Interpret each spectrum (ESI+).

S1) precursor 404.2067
strong (>30%): 105.0694 [C8H9+] 121.0644 [C8H9O+]
medium (5-30%): 85.0269 93.0692 [C7H9+] 129.0549 [C6H9O3+] 147.0651 [C6H11O4+] 267.1223 [C14H19O5+ loss of C8H11NO] 387.1786
weak (<5%): 105.0338 106.0732 111.0435 [C6H7O2+] 119.0489 122.0660 359.2199 383.1797 388.1877
Interpretation: Likely formula C22H26O6 ([M+NH4]+, ion C22H30NO6+). It comes off at 245 s.
Possible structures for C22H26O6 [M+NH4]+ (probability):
  0.47 Cc1ccc(C2OC3COC(c4ccc(C)cc4)OC3C(C(O)CO)O2)cc1
  0.09 Cc1ccc(C2OCC(C(O)C(O)C3COC(c4ccc(C)cc4)O3)O2)cc1
  0.04 Cc1ccccc1C1OC2COC(c3ccccc3C)OC2C(C(O)CO)O1
  0.03 Cc1ccc(C2OCC(C3OC(c4ccc(C)cc4)OC3C(O)CO)O2)cc1
  0.37 none of these

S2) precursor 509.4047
strong (>30%): 85.1011 [C6H13+] 89.0591 133.0862 177.1122
medium (5-30%): 83.0852 [C6H11+] 99.1160 [C7H15+] 113.1317 [C8H17+] 117.0920 127.1484 [C9H19+] 183.2127 221.1394 227.2371 [C15H31O+] 239.1447 327.1998 433.1898 509.4092 [C27H57O8+ precursor]
weak (<5%): 134.0937 141.1621
Interpretation: Likely formula C27H56O8 ([M+H]+, ion C27H57O8+). Likely class: Organooxygen compounds. It comes off at 367 s.
Possible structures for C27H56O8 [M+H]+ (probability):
  0.13 CCCCCCCCCCCCCOCCOCCOCCOCCOCCOCCOCCO
  0.09 CC(C)CCCCCCCCCCOCCOCCOCCOCCOCCOCCOCCO
  0.78 none of these

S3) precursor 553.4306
strong (>30%): 85.1019 [C6H13+] 89.0598 [C4H9O2+] 133.0862 [C6H13O3+] 177.1123 [C8H17O4+]
medium (5-30%): 90.0633 99.1167 [C7H15+] 113.1323 [C8H17+] 117.0922 125.1307 127.1468 134.0876 183.2094 221.1360 315.2914 327.2020 [C14H31O8+] 371.2243 372.2346 553.4290 [C29H61O9+ precursor]
Interpretation: Likely formula C29H60O9 ([M+H]+, ion C29H61O9+). Likely class: Organooxygen compounds. It comes off at 365 s.
Possible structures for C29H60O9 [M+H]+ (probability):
  0.36 CCCCCCCCCCCCCOCCOCCOCCOCCOCCOCCOCCOCCO
  0.05 CC(C)CCCCCCCCCCOCCOCCOCCOCCOCCOCCOCCOCCO
  0.59 none of these

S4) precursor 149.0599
strong (>30%): 105.0331 [C7H5O+ loss of C2H4O] 149.0609 [C9H9O2+ precursor]
medium (5-30%): 77.0391 [C6H5+ loss of C3H4O2] 89.0584 97.0102 100.9585 116.9722 118.1375 118.9462 131.0499 [C9H7O+ loss of H2O] 132.0023
weak (<5%): 116.9504
Interpretation: The ion is C9H9O2+. May be an in-source fragment. It comes off at 463 s.

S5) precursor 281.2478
strong (>30%): 81.0693 [C6H9+] 83.0851 [C6H11+ loss of C12H22O2] 95.0860 [C7H11+ loss of C11H22O2] 97.1005 [C7H13+ loss of C11H20O2] 109.1019 [C8H13+ loss of C10H20O2] 111.1173 [C8H15+ loss of C10H18O2] 121.1023 133.1017 [C10H13+ loss of C8H20O2] 245.2280 263.2371 [C18H31O+ loss of H2O]
medium (5-30%): 93.0701 [C7H9+ loss of C11H24O2] 105.0692 [C8H9+ loss of C10H24O2] 147.1180 149.1310 161.1317 165.1278 [C11H17O+ loss of C7H16O] 175.1479 189.1651
Interpretation: The ion is C18H33O2+. Likely class: Fatty Acyls. It comes off at 331 s.

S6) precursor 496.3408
strong (>30%): 104.1074 [C5H14NO+] 184.0730 [C5H15NO4P+] 496.3421 [C24H51NO7P+ precursor]
medium (5-30%): 86.0962 [C5H12N+] 88.0403 97.1040 106.0486 109.1002 [C8H13+] 124.9993 [C2H6O4P+] 155.0096 [C3H8O5P+] 158.0786 173.0214 [C3H10O6P+] 258.1133 322.2740 323.2804 337.1047 405.1615 478.3312
Interpretation: LPC 16:0, C24H50NO7P, [M+H]+; lysophosphatidylcholine by its class-specific fragments. Branching and the place of the chain on the backbone are not determined. It comes off at 313 s.

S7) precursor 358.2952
strong (>30%): 85.0282 [C4H5O2+] 358.2964 [C20H40NO4+ precursor]
medium (5-30%): 163.0741 299.2227
weak (<5%): 81.0711 86.0323 91.0534 105.0338 [C7H5O+] 119.0852 121.1005 149.1012 175.1502 197.1805 197.1947 215.1998 [C13H27O2+ loss of C7H13NO2] 223.1308 300.2270 313.1736
Interpretation: Lipid: CAR 13:0 (C20H39NO4, [M+H]+). It comes off at 262 s.

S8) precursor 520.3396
strong (>30%): 104.1062 [C5H14NO+] 184.0722 [C9H12O4+•] 520.3386 [C26H51NO7P+ precursor]
medium (5-30%): 86.0960 [C5H12N+] 93.0687 95.0870 124.9981 143.0831 145.0712 149.0997 160.9926 172.1075 185.0811 [C9H13O4+] 200.0983 263.0009 289.1568 [C14H26O4P+] 360.6988 361.2235
Interpretation: [M+H]+ of LPC 18:2, C26H50NO7P (rule-based lipid annotation). It comes off at 300 s.

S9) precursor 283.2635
strong (>30%): 79.0544 [C6H7+] 83.0848 [C6H11+] 85.1003 [C6H13+ loss of C12H22O2] 93.0701 [C7H9+ loss of C11H26O2] 95.0858 [C7H11+ loss of C11H24O2] 97.0650 [C6H9O+ loss of C12H26O] 97.1012 [C7H13+ loss of C11H22O2] 109.1006 [C8H13+ loss of C10H22O2] 111.0800 [C7H11O+ loss of C11H24O] 111.1178 125.0947 135.1161 [C10H15+ loss of C8H20O2] 139.1108 [C9H15O+ loss of C9H20O] 149.1336 163.1481 177.1649 247.2410 [C18H31+ loss of 2 H2O] 265.2561
Interpretation: The ion is C18H35O2+. Likely class: Fatty Acyls. It comes off at 442 s.

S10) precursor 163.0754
strong (>30%): 105.0333 [C7H5O+ loss of C3H6O] 163.0757 [C10H11O2+ precursor]
medium (5-30%): 77.0369 106.0359
weak (<5%): 95.0492 [C6H7O+ loss of C4H4O]
Interpretation: The ion is C10H11O2+. It comes off at 320 s.
Possible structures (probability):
  0.38 Allyl benzoate, C=CCOC(=O)c1ccccc1 as [M+H]+
  0.11 Benzoylacetone, CC(=O)CC(=O)c1ccccc1 as [M+H]+
  0.06 3-hydroxypropyl benzoate, O=C(OCCCO)c1ccccc1 as [M+H-H2O]+
  0.45 none of these

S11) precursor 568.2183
strong (>30%): 105.0334 [C7H5O+] 149.0594 [C9H9O2+] 193.0859 [C11H13O3+]
medium (5-30%): 89.0604 [C4H9O2+] 150.0641 199.1823 233.0791 566.3382
weak (<5%): 86.0959 95.0478 106.0341 133.0827 194.0895 227.1765 340.2568 341.0925 348.1931 385.1301
Interpretation: Likely formula C30H30O10 ([M+NH4]+, ion C30H34NO10+). It comes off at 325 s.
Possible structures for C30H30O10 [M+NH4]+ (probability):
  0.19 O=C(OCCOCCOC(=O)c1ccccc1C(=O)OCCOCCOC(=O)c1ccccc1)c1ccccc1 (in silico)
  0.81 none of these

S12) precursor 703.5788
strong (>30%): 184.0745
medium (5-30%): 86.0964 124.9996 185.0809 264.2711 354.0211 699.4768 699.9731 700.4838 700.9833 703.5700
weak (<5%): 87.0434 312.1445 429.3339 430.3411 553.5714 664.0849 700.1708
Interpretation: Unassigned. It comes off at 473 s.

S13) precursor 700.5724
strong (>30%): 264.2692 [C18H34N+] 520.5101 [C34H66NO2+ loss of C6H12O6]
medium (5-30%): 252.2704 265.2750 282.2791 [C18H36NO+] 502.5002 521.5184 680.6506 682.5609 [C40H76NO7+ loss of H2O] 683.5675 697.4163 698.4158
weak (<5%): 121.1020 184.0738 236.2379 503.4964 681.6674 698.6605
Interpretation: [M+H]+ of HexCer 18:1;O2/16:0, C40H77NO8 (rule-based lipid annotation). Double-bond positions are not determined. It comes off at 532 s.

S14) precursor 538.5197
strong (>30%): 264.2690 [C18H34N+]
medium (5-30%): 252.2710 265.2722 282.2802 520.5102 [C34H66NO2+ loss of H2O] 521.5148
weak (<5%): 82.0650 211.2056 236.2395 283.2831 299.3004 490.4988 502.4977 [C34H64NO+ loss of 2 H2O] 503.5041 522.5168
Interpretation: Lipid: Cer 18:1;O2/16:0 (C34H67NO3, [M+H]+). It comes off at 592 s.

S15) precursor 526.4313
strong (>30%): 85.1005 [C6H13+] 89.0598 133.0858 177.1125 327.2020 [C14H31O8+ loss of C13H29N] 509.4055 [C27H57O8+ loss of NH3]
medium (5-30%): 99.1157 111.1176 [C8H15+] 113.1323 [C8H17+] 117.0903 [C6H13O2+] 127.1475 [C9H19+] 134.0887 221.1393 283.1736 315.2882 328.2060 510.4048 526.4341 [C27H60NO8+ precursor]
Interpretation: Likely formula C27H56O8 ([M+NH4]+, ion C27H60NO8+). Likely class: Organooxygen compounds. It comes off at 368 s.
Possible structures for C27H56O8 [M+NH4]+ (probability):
  0.19 CCCCCCCCCCCCCOCCOCCOCCOCCOCCOCCOCCO
  0.10 CCCCCCCCCCCC(C)OCCOCCOCCOCCOCCOCCOCCO (in silico)
  0.71 none of these

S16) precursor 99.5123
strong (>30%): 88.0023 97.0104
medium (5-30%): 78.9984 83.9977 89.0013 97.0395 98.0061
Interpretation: No annotation. It comes off at 579 s.

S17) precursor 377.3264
strong (>30%): 85.1009 [C6H13+] 89.0596 133.0858 195.1231 [C8H19O5+ loss of C13H26]
medium (5-30%): 90.0624 99.1172 [C7H15+] 107.0709 [C4H11O3+] 113.1319 [C8H17+] 127.1482 [C9H19+] 151.0975 177.1113 196.1274 377.3266 [C21H45O5+ precursor]
weak (<5%): 133.0567 149.0592 178.1135 183.2087 333.2995
Interpretation: Likely formula C21H44O5 ([M+H]+, ion C21H45O5+). Likely class: Organooxygen compounds. It comes off at 366 s.
Possible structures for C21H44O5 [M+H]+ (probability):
  0.43 2-[2-[2-(2-tridecoxyethoxy)ethoxy]ethoxy]ethanol, CCCCCCCCCCCCCOCCOCCOCCOCCO
  0.05 2-[2-[2-[2-(11-methyldodecoxy)ethoxy]ethoxy]ethoxy]ethanol, CC(C)CCCCCCCCCCOCCOCCOCCOCCO
  0.52 none of these

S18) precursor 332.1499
strong (>30%): 149.0598 [C9H9O2+ (*CCOC(=O)c1ccccc1)]
medium (5-30%): 105.0331 [C7H5O+ benzoyl] 150.0633
weak (<5%): 77.0373
Interpretation: Best structure, with high confidence: Diethylene glycol dibenzoate, O=C(OCCOCCOC(=O)c1ccccc1)c1ccccc1 (C18H18O5, [M+NH4]+). Likely class: Benzene and substituted derivatives. It comes off at 292 s.
Possible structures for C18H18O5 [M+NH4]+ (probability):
  0.97 Diethylene glycol dibenzoate, O=C(OCCOCCOC(=O)c1ccccc1)c1ccccc1
  0.03 none of these

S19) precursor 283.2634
strong (>30%): 81.0706 [C6H9+] 83.0841 85.1000 95.0856 [C7H11+ loss of C11H24O2] 97.0637 97.0998 109.1015 [C8H13+ loss of C10H22O2] 111.0798 [C7H11O+ loss of C11H24O] 121.1017 [C9H13+ loss of C9H22O2] 125.0951 [C8H13O+ loss of C10H22O] 135.1181 139.1112 [C9H15O+ loss of C9H20O] 149.1328 [C11H17+ loss of C7H18O2] 153.1275 [C10H17O+ loss of C8H18O] 163.1479 247.2422 [C18H31+ loss of 2 H2O] 265.2558
medium (5-30%): 177.1639
Interpretation: The ion is C18H35O2+. It comes off at 352 s.

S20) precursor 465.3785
strong (>30%): 85.1012 [C6H13+] 89.0596 133.0853 177.1115 283.1736
medium (5-30%): 99.1157 113.1323 [C8H17+] 127.1477 [C9H19+] 239.1469 465.3795 [C25H53O7+ precursor]
weak (<5%): 87.0434 90.0623 134.0890 144.0772 151.0946 166.0914 178.1173 271.2668
Interpretation: Likely formula C25H52O7 ([M+H]+, ion C25H53O7+). Likely class: Organooxygen compounds. It comes off at 367 s.
Possible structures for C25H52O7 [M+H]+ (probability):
  0.30 CCCCCCCCCCCCCOCCOCCOCCOCCOCCOCCO
  0.05 CC(C)CCCCCCCCCCOCCOCCOCCOCCOCCOCCO
  0.65 none of these

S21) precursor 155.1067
strong (>30%): 109.1011 [C8H13+ loss of CH2O2]
medium (5-30%): 81.0332 [C5H5O+ loss of C4H10O] 81.0685 95.0487 [C6H7O+ loss of C3H8O] 95.0843 99.0435 [C5H7O2+ loss of C4H8] 110.1048 137.0960 [C9H13O+ loss of H2O] 155.1069 [C9H15O2+ precursor]
weak (<5%): 85.0648 93.0675 109.0651
Interpretation: Likely formula C9H14O2 ([M+H]+, ion C9H15O2+). It comes off at 228 s.
Possible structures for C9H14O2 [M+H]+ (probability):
  0.43 2-nonen-4-olide, CCCCCC1C=CC(=O)O1
  0.05 2-butan-2-yl-2,3-dihydropyran-6-one, CCC(C)C1CC=CC(=O)O1
  0.03 2-butyl-3-methyl-2H-furan-5-one, CCCCC1OC(=O)C=C1C
  0.49 none of these

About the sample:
Sample origin: Homo sapiens
Acquired on: maXis
Extract: 90% EtOH
Clinical group: vaginal birth
Material: stool
Treatment: antibiotic use within <1 month
Project: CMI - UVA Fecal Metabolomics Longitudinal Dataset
Keywords: CMI, GNPS, Fecal, Metabolomics
MassIVE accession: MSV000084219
